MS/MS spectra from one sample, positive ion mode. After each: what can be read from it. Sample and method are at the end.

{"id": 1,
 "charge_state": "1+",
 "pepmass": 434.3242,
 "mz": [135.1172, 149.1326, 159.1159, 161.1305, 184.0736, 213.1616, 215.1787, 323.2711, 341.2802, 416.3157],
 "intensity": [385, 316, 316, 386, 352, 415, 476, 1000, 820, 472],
 "ion": ["C10H15+", "C11H17+", "C12H15+", "C12H17+", "", "C16H21+", "C16H23+", "C24H35+ (C2H9NO4 lost)", "C24H37O+ (C2H7NO3 lost)", "C26H42NO3+ (H2O lost)"]}
Interpretation: Tentative: Glycolithocholic acid (C26H43NO4, [M+H]+), CC(CCC(=O)NCC(=O)O)C1CCC2C3CCC4CC(O)CCC4(C)C3CCC12C, or a close isomer. Eluted at 352 s.

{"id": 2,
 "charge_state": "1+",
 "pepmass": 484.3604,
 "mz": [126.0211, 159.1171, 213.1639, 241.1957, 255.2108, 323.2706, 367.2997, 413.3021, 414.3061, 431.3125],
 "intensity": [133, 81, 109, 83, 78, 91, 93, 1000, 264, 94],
 "ion": ["", "C12H15+", "C16H21+", "C18H25+", "C19H27+", "C24H35+ (C3H15NO6 lost)", "C26H39O+ (CH11NO5 lost)", "C27H41O3+ (H9NO3 lost)", "", "C27H43O4+ (2 H2O + NH3 lost)"]}
Interpretation: C27H50NO6+; most likely C27H46O6 as [M+NH4]+. No structure assigned. Confidence 0.96. Eluted at 315 s.
Chance of each structure for C27H46O6 [M+NH4]+: CC(CCCC(C)(O)C(=O)O)C1CCC2C3C(O)CC4CC(O)CCC4(C)C3CC(O)C12C (0.18) | CC(CCCC(CO)C(=O)O)C1CCC2C3C(O)CC4CC(O)CCC4(C)C3CC(O)C12C (0.09) | CC(CCC(O)C(C)C(=O)O)C1CCC2C3C(O)CC4CC(O)CCC4(C)C3CC(O)C12C (0.07) | something else (0.66)

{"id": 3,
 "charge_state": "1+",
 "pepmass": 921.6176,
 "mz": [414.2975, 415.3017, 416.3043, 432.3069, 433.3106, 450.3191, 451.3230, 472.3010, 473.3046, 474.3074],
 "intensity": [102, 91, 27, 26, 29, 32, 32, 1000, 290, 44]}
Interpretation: The ion is C52H86N2NaO10+. Confidence 0.99. Eluted at 309 s.

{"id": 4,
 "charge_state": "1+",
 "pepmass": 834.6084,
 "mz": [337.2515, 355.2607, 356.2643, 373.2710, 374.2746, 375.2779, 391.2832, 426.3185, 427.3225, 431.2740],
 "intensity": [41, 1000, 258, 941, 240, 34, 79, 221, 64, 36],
 "ion": ["C24H33O+", "C24H35O2+", "", "C24H37O3+", "", "", "C24H39O4+", "", "", ""]}
Interpretation: The ion is C48H84NO10+. Confidence 0.97. Eluted at 300 s.

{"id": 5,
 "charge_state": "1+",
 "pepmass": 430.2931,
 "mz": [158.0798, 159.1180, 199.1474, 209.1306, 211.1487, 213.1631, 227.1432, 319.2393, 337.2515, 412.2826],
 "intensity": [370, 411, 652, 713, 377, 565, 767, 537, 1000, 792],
 "ion": ["C7H12NO3+", "C12H15+", "C15H19+", "C16H17+", "C16H19+", "C16H21+", "C16H19O+", "C24H31+ (C2H9NO4 lost)", "C24H33O+ (C2H7NO3 lost)", "C26H38NO3+ (H2O lost)"]}
Interpretation: The ion is C26H40NO4+. Confidence 1.00. Eluted at 280 s.

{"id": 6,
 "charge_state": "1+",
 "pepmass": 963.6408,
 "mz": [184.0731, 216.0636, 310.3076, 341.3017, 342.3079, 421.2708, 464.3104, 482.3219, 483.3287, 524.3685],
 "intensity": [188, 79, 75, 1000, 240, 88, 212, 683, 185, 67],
 "ion": ["", "", "C20H40NO+", "C21H41O3+", "", "", "", "", "", ""]}
Interpretation: The ion is C46H97N2O14P2+. Confidence 0.95. Eluted at 384 s.

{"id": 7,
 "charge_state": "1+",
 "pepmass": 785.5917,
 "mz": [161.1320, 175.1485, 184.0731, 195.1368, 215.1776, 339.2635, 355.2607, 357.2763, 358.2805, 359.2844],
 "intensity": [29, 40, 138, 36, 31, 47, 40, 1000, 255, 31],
 "ion": ["", "", "", "", "", "", "C24H35O2+", "C24H37O2+", "", ""]}
Interpretation: The ion is C48H81O8+. Confidence 1.00. Eluted at 336 s.
Chance of each structure for C24H40O4 [2M+H]+: Deoxycholic acid, CC(CCC(=O)O)C1CCC2C3CCC4CC(O)CCC4(C)C3CC(O)C12C (0.30) | ChenoDeoxyCholic acid, CC(CCC(=O)O)C1CCC2C3C(O)CC4CC(O)CCC4(C)C3CCC12C (0.13) | Hyodeoxycholic acid, CC(CCC(=O)O)C1CCC2C3CC(O)C4CC(O)CCC4(C)C3CCC12C (0.05) | CC(CCC(=O)O)C1CCC2C3CCC4CC(O)CCC4(C)C3C(O)CC12C (0.04) | 1beta,3alpha-Dihydroxy-5beta-cholan-24-oic Acid, CC(CCC(=O)O)C1CCC2C3CCC4CC(O)CC(O)C4(C)C3CCC12C (0.03) | something else (0.45)

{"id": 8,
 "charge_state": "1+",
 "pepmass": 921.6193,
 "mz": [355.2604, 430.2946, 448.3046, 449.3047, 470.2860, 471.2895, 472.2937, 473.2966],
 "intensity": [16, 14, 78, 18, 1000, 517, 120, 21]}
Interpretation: The ion is C52H86N2NaO10+. Confidence 0.94. Eluted at 288 s.
Chance of each structure for C26H43NO5 [2M+Na]+: glycodeoxycholic acid, CC(CCC(=O)NCC(=O)O)C1CCC2C3CCC4CC(O)CCC4(C)C3CC(O)C12C (0.06) | Glycoursodeoxycholic acid, CC(CCC(=O)NCC(=O)O)C1CCC2C3C(O)CC4CC(O)CCC4(C)C3CCC12C (0.05) | Glycohyodeoxycholic acid, CC(CCC(=O)NCC(=O)O)C1CCC2C3CC(O)C4CC(O)CCC4(C)C3CCC12C (0.03) | something else (0.86)

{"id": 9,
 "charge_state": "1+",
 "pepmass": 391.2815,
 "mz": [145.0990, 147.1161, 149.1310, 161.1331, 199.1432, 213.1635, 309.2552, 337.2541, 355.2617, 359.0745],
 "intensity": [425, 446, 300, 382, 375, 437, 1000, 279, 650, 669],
 "ion": ["", "C11H15+", "C11H17+", "C12H17+", "", "C16H21+ (C8H18O4 lost)", "C23H33+ (CH6O4 lost)", "C24H33O+ (3 H2O lost)", "C24H35O2+ (2 H2O lost)", ""]}
Interpretation: The ion is C24H39O4+. Confidence 0.99. Eluted at 283 s.

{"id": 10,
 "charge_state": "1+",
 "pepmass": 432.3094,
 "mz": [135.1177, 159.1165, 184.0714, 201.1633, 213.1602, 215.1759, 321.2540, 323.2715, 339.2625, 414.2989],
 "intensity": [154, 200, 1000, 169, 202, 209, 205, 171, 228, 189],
 "ion": ["C10H15+", "C12H15+", "", "C15H21+", "", "", "C24H33+ (C2H9NO4 lost)", "C24H35+ (C2H7NO4 lost)", "", "C26H40NO3+ (H2O lost)"]}
Interpretation: Precursor ion composition C26H42NO4+; no structure assigned. Eluted at 371 s.

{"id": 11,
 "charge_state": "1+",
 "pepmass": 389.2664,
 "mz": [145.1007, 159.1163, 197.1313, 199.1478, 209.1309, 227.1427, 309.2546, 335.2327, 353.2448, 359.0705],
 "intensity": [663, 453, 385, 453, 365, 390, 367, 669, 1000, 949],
 "ion": ["C11H13+", "C12H15+", "C15H17+ (C9H20O4 lost)", "C15H19+ (C9H18O4 lost)", "C16H17+ (C8H20O4 lost)", "C16H19O+ (C8H18O3 lost)", "C23H33+ (CH4O4 lost)", "C24H31O+ (3 H2O lost)", "C24H33O2+ (2 H2O lost)", ""]}
Interpretation: The ion is C24H37O4+. Likely class: Steroids and steroid derivatives. Confidence 1.00. Eluted at 282 s.
Chance of each structure: 7-Ketodeoxycholic acid, CC(CCC(=O)O)C1CCC2C3C(=O)CC4CC(O)CCC4(C)C3CC(O)C12C as [M+H-H2O]+ (0.30) | 3alpha,12alpha-Dihydroxy-5beta-chola-7,14-dien-24-oic Acid, CC(CCC(=O)O)C1CC=C2C3=CCC4CC(O)CCC4(C)C3CC(O)C21C as [M+H]+ (0.03) | something else (0.67)

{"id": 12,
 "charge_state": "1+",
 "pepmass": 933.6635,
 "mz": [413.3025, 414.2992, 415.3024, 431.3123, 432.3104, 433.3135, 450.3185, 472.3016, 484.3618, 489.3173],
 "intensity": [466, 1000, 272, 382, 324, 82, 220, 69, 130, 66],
 "ion": ["C27H41O3+", "", "", "C27H43O4+", "", "", "", "", "", ""]}
Interpretation: The ion is C54H93O12+. Likely class: Steroids and steroid derivatives. Confidence 0.99. Eluted at 315 s.
Chance of each structure for C27H46O6 [2M+H]+: CC(CCC(O)C(C)C(=O)O)C1CCC2C3C(O)CC4CC(O)CCC4(C)C3CC(O)C12C (0.30) | CC(CCCC(C)(O)C(=O)O)C1CCC2C3C(O)CC4CC(O)CCC4(C)C3CC(O)C12C (0.08) | CC(CCCC(CO)C(=O)O)C1CCC2C3C(O)CC4CC(O)CCC4(C)C3CC(O)C12C (0.06) | CC(CCCC(C)C1C(O)CC2C3C(O)CC4CC(O)CCC4(C)C3CC(O)C21C)C(=O)O (0.04) | something else (0.52)

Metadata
Source given for the study: animalia
MS platform: maXis
Preparation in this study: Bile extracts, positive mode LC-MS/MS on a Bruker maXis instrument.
Method: positive mode LC-MS/MS, maXis
Material: bile
Project: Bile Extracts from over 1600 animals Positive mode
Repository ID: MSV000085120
